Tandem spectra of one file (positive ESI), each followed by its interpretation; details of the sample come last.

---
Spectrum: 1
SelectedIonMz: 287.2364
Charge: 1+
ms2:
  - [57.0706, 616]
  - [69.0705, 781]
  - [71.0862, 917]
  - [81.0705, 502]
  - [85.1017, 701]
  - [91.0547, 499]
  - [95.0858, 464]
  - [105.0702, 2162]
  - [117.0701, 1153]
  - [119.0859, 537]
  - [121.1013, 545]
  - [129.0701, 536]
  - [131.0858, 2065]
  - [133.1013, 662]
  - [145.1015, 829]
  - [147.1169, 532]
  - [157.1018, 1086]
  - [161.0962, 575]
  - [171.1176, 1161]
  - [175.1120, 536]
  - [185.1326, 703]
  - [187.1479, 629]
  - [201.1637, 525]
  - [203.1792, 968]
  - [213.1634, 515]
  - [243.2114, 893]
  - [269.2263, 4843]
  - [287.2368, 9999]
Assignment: Composition C20H31O+; not identified further. Estimated probability 1.00. Observed at 7.8 min.
Peak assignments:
287.2368 C20H31O+ precursor
269.2263 C20H29+
243.2114 C18H27+
213.1634 C16H21+
203.1792 C15H23+
201.1637 C15H21+
187.1479 C14H19+
185.1326 C14H17+
175.1120 C12H15O+
171.1176 C13H15+
161.0962 C11H13O+
157.1018 C12H13+
147.1169 C11H15+
145.1015 C11H13+
133.1013 C10H13+
131.0858 C10H11+
129.0701 C10H9+
121.1013 C9H13+
119.0859 C9H11+
117.0701 C9H9+
105.0702 C8H9+
95.0858 C7H11+
91.0547 C7H7+
85.1017 C6H13+
81.0705 C6H9+
71.0862 C5H11+
69.0705 C5H9+
57.0706 C4H9+

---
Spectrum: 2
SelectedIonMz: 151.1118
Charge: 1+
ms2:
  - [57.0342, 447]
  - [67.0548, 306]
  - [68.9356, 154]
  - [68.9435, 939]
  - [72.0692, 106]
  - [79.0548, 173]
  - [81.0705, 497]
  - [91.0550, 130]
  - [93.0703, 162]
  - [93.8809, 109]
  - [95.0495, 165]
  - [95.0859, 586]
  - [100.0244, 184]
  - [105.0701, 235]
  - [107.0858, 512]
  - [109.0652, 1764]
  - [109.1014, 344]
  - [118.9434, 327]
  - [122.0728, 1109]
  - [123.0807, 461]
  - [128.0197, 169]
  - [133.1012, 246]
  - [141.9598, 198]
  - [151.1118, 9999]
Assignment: Composition C10H15O+; not identified further. Estimated probability 0.99. Observed at 5.4 min.
Peak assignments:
151.1118 C10H15O+ precursor
133.1012 C10H13+
123.0807 C8H11O+
122.0728 C8H10O+•
109.1014 C8H13+
109.0652 C7H9O+
107.0858 C8H11+
105.0701 C8H9+
95.0859 C7H11+
95.0495 C6H7O+
93.0703 C7H9+
91.0550 C7H7+
81.0705 C6H9+
79.0548 C6H7+
67.0548 C5H7+
57.0342 C3H5O+

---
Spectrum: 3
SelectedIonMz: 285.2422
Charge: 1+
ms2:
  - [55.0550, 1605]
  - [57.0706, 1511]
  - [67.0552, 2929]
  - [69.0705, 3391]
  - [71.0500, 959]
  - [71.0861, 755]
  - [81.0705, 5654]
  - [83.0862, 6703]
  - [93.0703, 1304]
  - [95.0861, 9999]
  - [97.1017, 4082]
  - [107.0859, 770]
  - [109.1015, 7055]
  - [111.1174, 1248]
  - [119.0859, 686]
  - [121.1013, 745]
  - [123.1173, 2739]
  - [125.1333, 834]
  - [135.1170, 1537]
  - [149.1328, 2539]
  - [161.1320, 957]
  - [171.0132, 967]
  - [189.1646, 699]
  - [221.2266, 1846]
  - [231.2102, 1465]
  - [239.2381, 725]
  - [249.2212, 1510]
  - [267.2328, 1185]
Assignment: Level 3: related to the [M+H-H2O]+ ion of 8-hydroxy-8-(3-octyloxiran-2-yl)octanoic acid, CCCCCCCCC1OC1C(O)CCCCCCC(=O)O, with -C (-12.0000 Da). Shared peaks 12, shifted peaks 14. Ion formula C17H33O3+. The scaffold is a hypothesis. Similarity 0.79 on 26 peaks. Observed at 6.6 min.
Peak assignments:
267.2328 C17H31O2+
249.2212 C17H29O+
239.2381 C16H31O+
221.2266 C16H29+
149.1328 C11H17+
135.1170 C10H15+
125.1333 C9H17+
123.1173 C9H15+
121.1013 C9H13+
119.0859 C9H11+
111.1174 C8H15+
109.1015 C8H13+
107.0859 C8H11+
97.1017 C7H13+
95.0861 C7H11+
93.0703 C7H9+
83.0862 C6H11+
81.0705 C6H9+
71.0861 C5H11+
69.0705 C5H9+
67.0552 C5H7+
57.0706 C4H9+
55.0550 C4H7+

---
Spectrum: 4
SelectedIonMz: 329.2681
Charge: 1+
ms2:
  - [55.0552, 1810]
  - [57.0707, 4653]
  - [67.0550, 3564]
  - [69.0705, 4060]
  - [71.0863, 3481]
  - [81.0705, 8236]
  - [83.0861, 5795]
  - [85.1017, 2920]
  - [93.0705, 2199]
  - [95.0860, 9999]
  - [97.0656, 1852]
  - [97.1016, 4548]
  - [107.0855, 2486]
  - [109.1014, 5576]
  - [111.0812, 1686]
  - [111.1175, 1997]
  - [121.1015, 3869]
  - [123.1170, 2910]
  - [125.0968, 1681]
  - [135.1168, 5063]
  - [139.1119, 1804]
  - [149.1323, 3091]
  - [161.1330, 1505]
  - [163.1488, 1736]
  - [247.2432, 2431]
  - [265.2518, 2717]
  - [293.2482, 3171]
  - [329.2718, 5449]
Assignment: Tentative: MG 16:1 (C19H36O4, [M+H]+). Belongs to monoacylglycerol. Observed at 6.9 min.
Peak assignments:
329.2718 C19H37O4+ precursor
163.1488 C12H19+
161.1330 C12H17+
149.1323 C11H17+
139.1119 C9H15O+
135.1168 C10H15+
125.0968 C8H13O+
123.1170 C9H15+
121.1015 C9H13+
111.1175 C8H15+
111.0812 C7H11O+
109.1014 C8H13+
107.0855 C8H11+
97.1016 C7H13+
97.0656 C6H9O+
95.0860 C7H11+
93.0705 C7H9+
85.1017 C6H13+
83.0861 C6H11+
81.0705 C6H9+
71.0863 C5H11+
69.0705 C5H9+
67.0550 C5H7+
57.0707 C4H9+
55.0552 C4H7+

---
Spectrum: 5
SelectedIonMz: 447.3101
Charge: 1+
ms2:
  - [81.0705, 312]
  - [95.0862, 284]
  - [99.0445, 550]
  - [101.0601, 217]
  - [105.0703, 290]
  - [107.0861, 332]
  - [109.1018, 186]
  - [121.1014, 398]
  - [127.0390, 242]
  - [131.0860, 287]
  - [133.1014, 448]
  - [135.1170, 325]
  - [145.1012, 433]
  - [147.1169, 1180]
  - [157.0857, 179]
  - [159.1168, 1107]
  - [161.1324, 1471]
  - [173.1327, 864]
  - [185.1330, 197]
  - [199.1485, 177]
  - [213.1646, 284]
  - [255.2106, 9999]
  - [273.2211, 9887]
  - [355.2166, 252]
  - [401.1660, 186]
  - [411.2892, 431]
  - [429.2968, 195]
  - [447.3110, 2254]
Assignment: Composition C27H43O5+; not identified further. Likely class: Steroids and steroid derivatives. Estimated probability 1.00. Observed at 6.6 min.
Peak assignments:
447.3110 C27H43O5+ precursor
411.2892 C27H39O3+
273.2211 C19H29O+
255.2106 C19H27+
173.1327 C13H17+
161.1324 C12H17+
159.1168 C12H15+
147.1169 C11H15+
145.1012 C11H13+
133.1014 C10H13+
99.0445 C5H7O2+

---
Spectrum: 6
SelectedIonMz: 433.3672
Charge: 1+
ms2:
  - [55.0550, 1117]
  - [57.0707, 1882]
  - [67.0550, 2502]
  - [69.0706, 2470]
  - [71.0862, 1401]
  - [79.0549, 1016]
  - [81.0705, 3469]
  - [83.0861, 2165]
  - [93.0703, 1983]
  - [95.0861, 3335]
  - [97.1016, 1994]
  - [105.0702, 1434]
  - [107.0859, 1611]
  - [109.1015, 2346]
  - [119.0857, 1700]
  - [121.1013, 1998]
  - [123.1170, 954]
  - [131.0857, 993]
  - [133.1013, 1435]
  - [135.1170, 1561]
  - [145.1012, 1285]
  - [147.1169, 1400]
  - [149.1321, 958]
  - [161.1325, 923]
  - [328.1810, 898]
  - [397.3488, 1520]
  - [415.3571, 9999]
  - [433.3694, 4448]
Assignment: Composition C28H49O3+; not identified further. Estimated probability 0.99. Observed at 8.2 min.
Peak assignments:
433.3694 C28H49O3+ precursor
415.3571 C28H47O2+
397.3488 C28H45O+
161.1325 C12H17+
149.1321 C11H17+
147.1169 C11H15+
145.1012 C11H13+
135.1170 C10H15+
133.1013 C10H13+
131.0857 C10H11+
123.1170 C9H15+
121.1013 C9H13+
119.0857 C9H11+
109.1015 C8H13+
107.0859 C8H11+
105.0702 C8H9+
97.1016 C7H13+
95.0861 C7H11+
93.0703 C7H9+
83.0861 C6H11+
81.0705 C6H9+
79.0549 C6H7+
71.0862 C5H11+
69.0706 C5H9+
67.0550 C5H7+
57.0707 C4H9+
55.0550 C4H7+

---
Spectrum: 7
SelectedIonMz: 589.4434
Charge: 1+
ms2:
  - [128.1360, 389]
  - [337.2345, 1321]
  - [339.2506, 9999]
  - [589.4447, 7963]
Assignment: Composition C34H62NaO6+; not identified further. Likely class: Glycerolipids. Estimated probability 0.94. Observed at 8.4 min.
Peak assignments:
589.4447 C34H62NaO6+ precursor
339.2506 C18H36NaO4+

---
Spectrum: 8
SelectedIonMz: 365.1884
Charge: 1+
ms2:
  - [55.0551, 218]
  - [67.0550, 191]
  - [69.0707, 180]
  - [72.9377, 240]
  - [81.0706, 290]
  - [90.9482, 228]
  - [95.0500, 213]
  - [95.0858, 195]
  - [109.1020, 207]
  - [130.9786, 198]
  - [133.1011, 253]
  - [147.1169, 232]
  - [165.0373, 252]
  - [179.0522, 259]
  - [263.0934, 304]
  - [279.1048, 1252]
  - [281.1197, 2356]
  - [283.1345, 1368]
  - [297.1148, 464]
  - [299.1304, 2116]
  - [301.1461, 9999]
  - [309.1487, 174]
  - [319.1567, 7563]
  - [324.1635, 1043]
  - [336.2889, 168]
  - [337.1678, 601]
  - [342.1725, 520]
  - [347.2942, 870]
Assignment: Unassigned. Observed at 7.5 min.

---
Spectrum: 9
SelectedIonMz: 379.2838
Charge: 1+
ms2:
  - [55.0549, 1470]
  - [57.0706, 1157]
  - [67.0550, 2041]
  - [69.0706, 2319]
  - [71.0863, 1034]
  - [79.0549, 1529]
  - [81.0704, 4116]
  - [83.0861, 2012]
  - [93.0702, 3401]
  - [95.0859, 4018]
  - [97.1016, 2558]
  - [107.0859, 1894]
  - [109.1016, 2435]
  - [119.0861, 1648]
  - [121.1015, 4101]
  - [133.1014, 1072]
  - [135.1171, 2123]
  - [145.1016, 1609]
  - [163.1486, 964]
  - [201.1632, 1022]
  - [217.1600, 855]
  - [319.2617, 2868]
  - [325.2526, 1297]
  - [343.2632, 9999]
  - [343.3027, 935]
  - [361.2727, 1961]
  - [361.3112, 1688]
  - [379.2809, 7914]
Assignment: Unassigned. Observed at 8.2 min.

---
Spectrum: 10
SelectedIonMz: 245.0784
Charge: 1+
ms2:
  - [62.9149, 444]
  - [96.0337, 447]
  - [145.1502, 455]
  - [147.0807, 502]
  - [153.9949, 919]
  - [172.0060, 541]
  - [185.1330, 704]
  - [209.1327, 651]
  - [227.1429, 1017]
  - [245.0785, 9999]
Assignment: Unassigned. Observed at 5.0 min.

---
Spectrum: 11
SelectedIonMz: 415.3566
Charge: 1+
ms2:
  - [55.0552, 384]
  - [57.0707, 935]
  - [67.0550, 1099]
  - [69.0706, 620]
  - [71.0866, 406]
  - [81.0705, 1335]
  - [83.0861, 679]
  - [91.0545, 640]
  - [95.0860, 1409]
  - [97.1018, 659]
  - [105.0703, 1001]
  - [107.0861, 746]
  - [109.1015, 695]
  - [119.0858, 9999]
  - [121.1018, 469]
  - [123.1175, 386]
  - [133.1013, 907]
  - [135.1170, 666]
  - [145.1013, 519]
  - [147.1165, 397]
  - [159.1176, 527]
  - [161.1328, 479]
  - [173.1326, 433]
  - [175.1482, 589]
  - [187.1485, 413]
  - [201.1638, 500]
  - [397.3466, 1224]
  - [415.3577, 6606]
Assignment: Composition C28H47O2+; not identified further. Likely class: Steroids and steroid derivatives. Estimated probability 1.00. Observed at 8.3 min.
Peak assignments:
415.3577 C28H47O2+ precursor
397.3466 C28H45O+
201.1638 C15H21+
187.1485 C14H19+
175.1482 C13H19+
173.1326 C13H17+
161.1328 C12H17+
159.1176 C12H15+
145.1013 C11H13+
135.1170 C10H15+
133.1013 C10H13+
121.1018 C9H13+
119.0858 C9H11+
109.1015 C8H13+
107.0861 C8H11+
105.0703 C8H9+
97.1018 C7H13+
95.0860 C7H11+
91.0545 C7H7+
83.0861 C6H11+
81.0705 C6H9+
71.0866 C5H11+
69.0706 C5H9+
67.0550 C5H7+
57.0707 C4H9+

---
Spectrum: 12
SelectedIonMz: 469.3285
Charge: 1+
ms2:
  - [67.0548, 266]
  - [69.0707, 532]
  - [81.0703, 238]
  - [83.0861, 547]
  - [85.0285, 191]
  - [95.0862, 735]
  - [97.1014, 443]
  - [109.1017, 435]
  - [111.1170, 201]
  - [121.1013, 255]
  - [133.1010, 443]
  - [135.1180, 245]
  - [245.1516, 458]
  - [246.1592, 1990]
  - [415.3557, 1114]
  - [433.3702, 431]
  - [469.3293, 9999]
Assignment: Composition C28H46NaO4+; not identified further. Another ion of the same compound would help confirm this. Estimated probability 0.94. Observed at 8.2 min.
Peak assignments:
469.3293 C28H46NaO4+ precursor
245.1516 C14H22NaO2+
135.1180 C10H15+
133.1010 C10H13+
121.1013 C9H13+
111.1170 C8H15+
109.1017 C8H13+
97.1014 C7H13+
95.0862 C7H11+
85.0285 C4H5O2+
83.0861 C6H11+
81.0703 C6H9+
69.0707 C5H9+
67.0548 C5H7+

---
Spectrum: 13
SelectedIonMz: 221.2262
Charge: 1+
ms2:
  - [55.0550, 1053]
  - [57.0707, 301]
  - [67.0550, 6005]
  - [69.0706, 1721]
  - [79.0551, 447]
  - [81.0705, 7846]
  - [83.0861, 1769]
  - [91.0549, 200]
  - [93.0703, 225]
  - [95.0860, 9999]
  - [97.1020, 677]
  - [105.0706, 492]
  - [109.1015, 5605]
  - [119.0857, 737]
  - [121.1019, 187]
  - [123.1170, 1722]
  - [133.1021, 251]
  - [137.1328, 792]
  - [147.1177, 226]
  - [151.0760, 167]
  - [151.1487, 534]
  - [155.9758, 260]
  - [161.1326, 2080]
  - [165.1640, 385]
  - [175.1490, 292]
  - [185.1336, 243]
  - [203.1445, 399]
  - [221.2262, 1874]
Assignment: Composition C16H29+; not identified further. Estimated probability 1.00. Observed at 7.7 min.
Peak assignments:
221.2262 C16H29+ precursor
151.1487 C11H19+
137.1328 C10H17+
123.1170 C9H15+
109.1015 C8H13+
97.1020 C7H13+
95.0860 C7H11+
83.0861 C6H11+
81.0705 C6H9+
79.0551 C6H7+
69.0706 C5H9+
67.0550 C5H7+
55.0550 C4H7+

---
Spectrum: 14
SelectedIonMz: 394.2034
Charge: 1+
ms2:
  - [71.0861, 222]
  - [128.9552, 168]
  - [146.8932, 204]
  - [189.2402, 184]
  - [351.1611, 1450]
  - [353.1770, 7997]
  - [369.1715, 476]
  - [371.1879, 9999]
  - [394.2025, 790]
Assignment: Unknown. Observed at 7.0 min.

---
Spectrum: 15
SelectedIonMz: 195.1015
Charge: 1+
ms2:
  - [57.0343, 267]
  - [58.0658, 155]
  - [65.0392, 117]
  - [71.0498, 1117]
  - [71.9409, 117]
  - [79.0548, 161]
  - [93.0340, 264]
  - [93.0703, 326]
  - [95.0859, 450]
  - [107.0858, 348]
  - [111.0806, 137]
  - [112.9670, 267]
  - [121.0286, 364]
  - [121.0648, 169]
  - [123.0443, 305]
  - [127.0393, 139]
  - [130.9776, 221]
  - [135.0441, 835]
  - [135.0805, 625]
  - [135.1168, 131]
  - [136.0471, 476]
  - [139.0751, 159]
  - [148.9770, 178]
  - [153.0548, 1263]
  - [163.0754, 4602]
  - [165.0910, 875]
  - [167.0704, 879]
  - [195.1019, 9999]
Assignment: Composition C11H15O3+; not identified further. Estimated probability 1.00. Observed at 5.2 min.
Peak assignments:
195.1019 C11H15O3+ precursor
167.0704 C9H11O3+
165.0910 C10H13O2+
163.0754 C10H11O2+
153.0548 C8H9O3+
135.0805 C9H11O+
135.0441 C8H7O2+
123.0443 C7H7O2+
121.0286 C7H5O2+
107.0858 C8H11+
95.0859 C7H11+
93.0703 C7H9+
93.0340 C6H5O+
71.0498 C4H7O+
57.0343 C3H5O+

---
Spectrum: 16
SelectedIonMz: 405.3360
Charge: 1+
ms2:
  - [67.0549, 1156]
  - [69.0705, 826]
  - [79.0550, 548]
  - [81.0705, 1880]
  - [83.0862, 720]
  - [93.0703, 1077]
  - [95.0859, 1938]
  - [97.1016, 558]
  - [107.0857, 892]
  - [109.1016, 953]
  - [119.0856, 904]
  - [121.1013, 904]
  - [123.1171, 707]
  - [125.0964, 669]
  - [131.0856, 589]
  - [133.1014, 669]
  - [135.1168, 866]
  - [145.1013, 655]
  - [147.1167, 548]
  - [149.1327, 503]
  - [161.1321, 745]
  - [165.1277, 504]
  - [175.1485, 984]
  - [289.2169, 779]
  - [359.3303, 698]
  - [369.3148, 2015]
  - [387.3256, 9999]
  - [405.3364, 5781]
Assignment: Composition C26H45O3+; not identified further. Estimated probability 0.99. Observed at 6.9 min.
Peak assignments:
405.3364 C26H45O3+ precursor
387.3256 C26H43O2+
369.3148 C26H41O+
289.2169 C19H29O2+
175.1485 C13H19+
165.1277 C11H17O+
161.1321 C12H17+
149.1327 C11H17+
147.1167 C11H15+
145.1013 C11H13+
135.1168 C10H15+
133.1014 C10H13+
131.0856 C10H11+
125.0964 C8H13O+
123.1171 C9H15+
121.1013 C9H13+
119.0856 C9H11+
109.1016 C8H13+
107.0857 C8H11+
97.1016 C7H13+
95.0859 C7H11+
93.0703 C7H9+
83.0862 C6H11+
81.0705 C6H9+
79.0550 C6H7+
69.0705 C5H9+
67.0549 C5H7+

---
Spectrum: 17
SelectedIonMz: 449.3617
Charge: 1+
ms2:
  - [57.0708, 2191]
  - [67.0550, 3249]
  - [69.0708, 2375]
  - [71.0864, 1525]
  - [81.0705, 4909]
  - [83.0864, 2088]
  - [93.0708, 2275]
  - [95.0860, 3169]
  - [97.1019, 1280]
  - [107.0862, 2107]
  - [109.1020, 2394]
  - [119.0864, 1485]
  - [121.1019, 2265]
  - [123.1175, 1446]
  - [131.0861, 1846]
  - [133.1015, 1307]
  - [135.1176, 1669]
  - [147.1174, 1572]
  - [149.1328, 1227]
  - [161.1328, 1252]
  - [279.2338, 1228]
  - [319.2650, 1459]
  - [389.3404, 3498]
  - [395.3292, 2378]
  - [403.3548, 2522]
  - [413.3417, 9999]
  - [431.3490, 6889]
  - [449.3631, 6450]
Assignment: Composition C28H49O4+; not identified further. Estimated probability 0.94. Observed at 8.4 min.
Peak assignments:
449.3631 C28H49O4+ precursor
413.3417 C28H45O2+
319.2650 C21H35O2+
161.1328 C12H17+
149.1328 C11H17+
147.1174 C11H15+
135.1176 C10H15+
133.1015 C10H13+
131.0861 C10H11+
123.1175 C9H15+
121.1019 C9H13+
119.0864 C9H11+
109.1020 C8H13+
107.0862 C8H11+
97.1019 C7H13+
95.0860 C7H11+
93.0708 C7H9+
83.0864 C6H11+
81.0705 C6H9+
71.0864 C5H11+
69.0708 C5H9+
67.0550 C5H7+
57.0708 C4H9+

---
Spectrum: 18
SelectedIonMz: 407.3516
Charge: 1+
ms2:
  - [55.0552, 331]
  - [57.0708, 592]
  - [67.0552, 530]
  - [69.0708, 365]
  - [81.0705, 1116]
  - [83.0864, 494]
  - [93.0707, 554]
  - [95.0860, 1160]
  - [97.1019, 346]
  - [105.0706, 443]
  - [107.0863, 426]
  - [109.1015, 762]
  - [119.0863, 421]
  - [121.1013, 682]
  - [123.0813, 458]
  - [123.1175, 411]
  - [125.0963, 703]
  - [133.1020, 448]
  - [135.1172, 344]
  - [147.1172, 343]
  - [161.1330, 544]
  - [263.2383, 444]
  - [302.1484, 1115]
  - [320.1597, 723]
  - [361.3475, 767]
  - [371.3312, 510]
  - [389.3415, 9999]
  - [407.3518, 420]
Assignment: Composition C26H47O3+; not identified further. Estimated probability 0.98. Observed at 7.5 min.
Peak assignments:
407.3518 C26H47O3+ precursor
389.3415 C26H45O2+
371.3312 C26H43O+
361.3475 C25H45O+
263.2383 C18H31O+
161.1330 C12H17+
133.1020 C10H13+
125.0963 C8H13O+
123.1175 C9H15+
123.0813 C8H11O+
121.1013 C9H13+
119.0863 C9H11+
109.1015 C8H13+
107.0863 C8H11+
105.0706 C8H9+
95.0860 C7H11+
93.0707 C7H9+
83.0864 C6H11+
81.0705 C6H9+
67.0552 C5H7+
57.0708 C4H9+

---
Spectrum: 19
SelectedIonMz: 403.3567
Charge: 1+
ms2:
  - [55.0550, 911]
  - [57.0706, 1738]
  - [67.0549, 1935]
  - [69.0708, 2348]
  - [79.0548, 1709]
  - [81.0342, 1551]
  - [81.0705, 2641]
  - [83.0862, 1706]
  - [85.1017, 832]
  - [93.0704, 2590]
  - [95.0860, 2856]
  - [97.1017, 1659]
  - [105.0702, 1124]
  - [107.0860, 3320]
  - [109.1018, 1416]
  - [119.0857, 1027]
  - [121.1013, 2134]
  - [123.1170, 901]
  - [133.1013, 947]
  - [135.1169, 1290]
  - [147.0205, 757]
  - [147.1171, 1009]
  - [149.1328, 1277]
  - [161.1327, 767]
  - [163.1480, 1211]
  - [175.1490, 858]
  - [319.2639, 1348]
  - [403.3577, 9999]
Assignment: Composition C27H47O2+; not identified further. Estimated probability 1.00. Observed at 8.3 min.
Peak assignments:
403.3577 C27H47O2+ precursor
319.2639 C21H35O2+
175.1490 C13H19+
163.1480 C12H19+
161.1327 C12H17+
149.1328 C11H17+
147.1171 C11H15+
135.1169 C10H15+
133.1013 C10H13+
123.1170 C9H15+
121.1013 C9H13+
119.0857 C9H11+
109.1018 C8H13+
107.0860 C8H11+
105.0702 C8H9+
97.1017 C7H13+
95.0860 C7H11+
93.0704 C7H9+
85.1017 C6H13+
83.0862 C6H11+
81.0705 C6H9+
81.0342 C5H5O+
79.0548 C6H7+
69.0708 C5H9+
67.0549 C5H7+
57.0706 C4H9+
55.0550 C4H7+

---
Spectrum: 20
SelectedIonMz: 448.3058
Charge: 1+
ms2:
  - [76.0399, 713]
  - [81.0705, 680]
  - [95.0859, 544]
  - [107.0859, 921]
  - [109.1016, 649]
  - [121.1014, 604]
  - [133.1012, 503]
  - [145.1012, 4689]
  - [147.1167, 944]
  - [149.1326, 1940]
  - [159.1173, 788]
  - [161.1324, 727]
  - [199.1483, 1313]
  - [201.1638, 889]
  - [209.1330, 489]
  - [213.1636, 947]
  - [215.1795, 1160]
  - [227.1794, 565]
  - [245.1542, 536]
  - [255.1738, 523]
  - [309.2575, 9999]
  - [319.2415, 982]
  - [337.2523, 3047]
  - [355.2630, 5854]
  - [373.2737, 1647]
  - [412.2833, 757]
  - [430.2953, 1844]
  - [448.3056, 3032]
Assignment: Composition C26H42NO5+; not identified further. Likely class: Steroids and steroid derivatives. Estimated probability 1.00. Observed at 4.8 min.
Peak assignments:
448.3056 C26H42NO5+ precursor
430.2953 C26H40NO4+
373.2737 C24H37O3+
355.2630 C24H35O2+
337.2523 C24H33O+
309.2575 C23H33+
245.1542 C16H21O2+
227.1794 C17H23+
215.1795 C16H23+
213.1636 C16H21+
209.1330 C16H17+
201.1638 C15H21+
199.1483 C15H19+
161.1324 C12H17+
159.1173 C12H15+
149.1326 C11H17+
147.1167 C11H15+
145.1012 C11H13+
133.1012 C10H13+
121.1014 C9H13+
109.1016 C8H13+
107.0859 C8H11+
95.0859 C7H11+
81.0705 C6H9+
76.0399 C2H6NO2+

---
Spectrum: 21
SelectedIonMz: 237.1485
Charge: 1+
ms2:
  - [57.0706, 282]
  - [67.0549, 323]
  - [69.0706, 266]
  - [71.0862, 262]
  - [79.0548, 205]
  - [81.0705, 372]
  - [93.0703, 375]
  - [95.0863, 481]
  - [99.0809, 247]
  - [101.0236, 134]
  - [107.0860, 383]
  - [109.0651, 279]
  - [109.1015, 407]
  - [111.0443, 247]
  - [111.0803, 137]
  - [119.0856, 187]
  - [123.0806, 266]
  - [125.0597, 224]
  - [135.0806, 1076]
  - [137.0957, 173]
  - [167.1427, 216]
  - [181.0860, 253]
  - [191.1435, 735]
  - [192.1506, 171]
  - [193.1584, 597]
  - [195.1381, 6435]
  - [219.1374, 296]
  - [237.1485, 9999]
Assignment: Composition C14H21O3+; not identified further. Estimated probability 1.00. Observed at 5.0 min.
Peak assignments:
237.1485 C14H21O3+ precursor
195.1381 C12H19O2+
193.1584 C13H21O+
191.1435 C13H19O+
135.0806 C9H11O+
123.0806 C8H11O+
109.1015 C8H13+
109.0651 C7H9O+
107.0860 C8H11+
95.0863 C7H11+
93.0703 C7H9+
81.0705 C6H9+
71.0862 C5H11+
69.0706 C5H9+
67.0549 C5H7+
57.0706 C4H9+

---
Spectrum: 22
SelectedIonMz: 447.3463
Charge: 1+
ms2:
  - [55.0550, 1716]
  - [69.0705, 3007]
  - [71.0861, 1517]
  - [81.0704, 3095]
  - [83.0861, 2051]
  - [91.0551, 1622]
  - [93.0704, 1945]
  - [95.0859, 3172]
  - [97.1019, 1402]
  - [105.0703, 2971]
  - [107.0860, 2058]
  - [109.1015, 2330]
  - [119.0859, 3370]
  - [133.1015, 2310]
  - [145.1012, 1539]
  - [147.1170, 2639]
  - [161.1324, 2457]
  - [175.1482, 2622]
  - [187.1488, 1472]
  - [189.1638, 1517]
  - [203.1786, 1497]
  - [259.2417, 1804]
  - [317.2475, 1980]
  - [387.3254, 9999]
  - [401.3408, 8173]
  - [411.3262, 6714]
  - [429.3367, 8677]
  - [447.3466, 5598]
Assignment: Composition C28H47O4+; not identified further. Estimated probability 0.98. Observed at 7.0 min.
Peak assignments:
447.3466 C28H47O4+ precursor
429.3367 C28H45O3+
411.3262 C28H43O2+
387.3254 C26H43O2+
317.2475 C21H33O2+
259.2417 C19H31+
189.1638 C14H21+
187.1488 C14H19+
175.1482 C13H19+
161.1324 C12H17+
147.1170 C11H15+
145.1012 C11H13+
133.1015 C10H13+
119.0859 C9H11+
109.1015 C8H13+
107.0860 C8H11+
105.0703 C8H9+
97.1019 C7H13+
95.0859 C7H11+
93.0704 C7H9+
91.0551 C7H7+
83.0861 C6H11+
81.0704 C6H9+
71.0861 C5H11+
69.0705 C5H9+
55.0550 C4H7+

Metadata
Organism or sample type: Homo sapiens
Mass spectrometer: Q Exactive
Method: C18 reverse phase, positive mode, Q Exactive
Material: blood plasma
Extract: methanol-water (4:1)
Clinical group: healthy
Data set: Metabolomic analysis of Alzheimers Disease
Tags: Alzheimer's, Plasma, CSF
